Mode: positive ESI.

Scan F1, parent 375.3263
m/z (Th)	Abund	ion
375.326	100	precursor
343.301	13
279.232	6	C18H31O2+
249.185	7	C16H25O2+
235.169	5	C15H23O2+
219.212	5
181.122	6	C11H17O2+
161.133	7	C12H17+
149.096	18	C10H13O+
135.117	36	C10H15+
133.102	18	C10H13+
121.101	79	C9H13+
107.086	30	C8H11+
93.070	45	C7H9+
81.070	31	C6H9+
Annotation: Ion formula probably C25H43O2+. (p = 0.77). Retention time: 1111 s.

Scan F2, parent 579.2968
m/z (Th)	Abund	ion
579.296	100	precursor
551.302	6	C34H39N4O3+
547.270	39	C34H35N4O3+
536.278	3
519.274	1
477.229	3	C30H29N4O2+
461.232	12	C30H29N4O+
449.234	7
447.218	6	C29H27N4O+
433.239	3
Annotation: Ion C35H39N4O4+, likely [M+H]+ of C35H38N4O4; structure open. Class: Tetrapyrroles and derivatives. (p = 0.92). Retention time: 1130 s.
Candidates for C35H38N4O4 [M+H]+, with the chance of each: C=Cc1c2[nH]c(c1C)C=C1NC(=C3c4[nH]c(c(C)c4C(=O)C3C(=O)OC)C=c3[nH]c(c(C)c3CC)=C2)C(CCC=O)C1C (0.26) | C=Cc1c2[nH]c(c1C)C=C1NC(=C3c4[nH]c(c(C)c4C(=O)C3C(=O)OC)C=c3[nH]c(c(C=O)c3CC)=C2)C(CCC)C1C (0.07) | C=C1C(=O)c2c(C)c3cc4nc(cc5nc(cc6[nH]c(c1c2[nH]3)C(CCC(=O)OC)C6C)C(C)=C5COC)C(C)=C4CC (0.06) | none of these (0.61)

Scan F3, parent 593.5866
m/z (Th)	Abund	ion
593.586	12	precursor
561.560	3
313.310	5	C20H41O2+
295.300	100	C20H39O+
281.284	4	C19H37O+
263.274	6	C19H35+
123.117	5	C9H15+
111.117	4
109.101	13	C8H13+
99.081	3
97.101	6	C7H13+
95.085	16	C7H11+
85.064	34	C5H9O+
83.085	6	C6H11+
81.069	11	C6H9+
69.069	2
Annotation: Best formula C39H76O3 as [M+H]+; not identified further. Retention time: 1160 s.

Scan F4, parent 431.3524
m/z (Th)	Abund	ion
431.352	100	precursor
413.342	22	C28H45O2+
395.331	17	C28H43O+
233.226	4	C17H29+
191.107	16
173.096	14	C12H13O+
161.096	11	C11H13O+
149.096	6	C10H13O+
145.101	8	C11H13+
135.117	5	C10H15+
133.101	7	C10H13+
121.101	9	C9H13+
119.085	9	C9H11+
109.101	12	C8H13+
95.085	20	C7H11+
81.070	16	C6H9+
Annotation: The ion is C28H47O3+. Class: Steroids and steroid derivatives. (p = 1.00). Retention time: 1101 s.

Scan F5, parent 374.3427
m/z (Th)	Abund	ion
374.342	44	precursor
122.096	12	C8H12N+
105.069	100	C8H9+
95.085	3
79.054	3
Annotation: Ion C25H44NO+, likely [M+H]+ of C25H43NO; structure open. Class: Fatty Acyls. (p = 1.00). Retention time: 1122 s.

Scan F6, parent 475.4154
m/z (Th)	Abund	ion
475.415	54	precursor
457.403	34	C31H53O2+
331.263	14	C22H35O2+
177.165	12
163.148	17	C12H19+
155.143	15	C10H19O+
151.148	12	C11H19+
149.132	18	C11H17+
137.133	56	C10H17+
135.117	29	C10H15+
123.117	39	C9H15+
121.101	45	C9H13+
109.101	70	C8H13+
107.086	37	C8H11+
97.101	16	C7H13+
95.085	100	C7H11+
83.085	19	C6H11+
81.069	88	C6H9+
Annotation: The ion is C31H55O3+. (p = 0.98). Retention time: 1196 s.

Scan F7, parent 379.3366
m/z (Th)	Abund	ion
379.336	100	precursor
211.149	3
197.134	3
183.117	3
159.117	32	C12H15+
157.101	84	C12H13+
142.078	5
123.116	5	C9H15+
109.101	6	C8H13+
95.085	18	C7H11+
81.070	4	C6H9+
Annotation: Ion formula probably C28H43+. (p = 0.77). Retention time: 1100 s.

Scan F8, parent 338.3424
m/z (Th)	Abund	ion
338.342	100	precursor
322.318	5
321.315	20	C22H41O+
303.304	8	C22H39+
135.117	5	C10H15+
128.107	3	C7H14NO+
121.101	5	C9H13+
114.091	5	C6H12NO+
111.080	4	C7H11O+
109.101	5	C8H13+
107.085	4	C8H11+
100.076	6	C5H10NO+
97.101	11	C7H13+
95.085	7	C7H11+
93.070	5	C7H9+
83.085	13	C6H11+
81.069	6	C6H9+
69.069	6	C5H9+
Annotation: The ion is C22H44NO+. Class: Fatty Acyls. (p = 1.00). Retention time: 1131 s.

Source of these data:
Organism: Montastraea cavernosa
Mass spectrometer: impact II
Preparation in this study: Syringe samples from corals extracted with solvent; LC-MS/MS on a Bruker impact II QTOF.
Material: coral syringe sample
Health: apparently healthy
Project: Broward County SCTLD Diseased, Recovered, Healthy Corals, Cultured Symbiodiniaceae
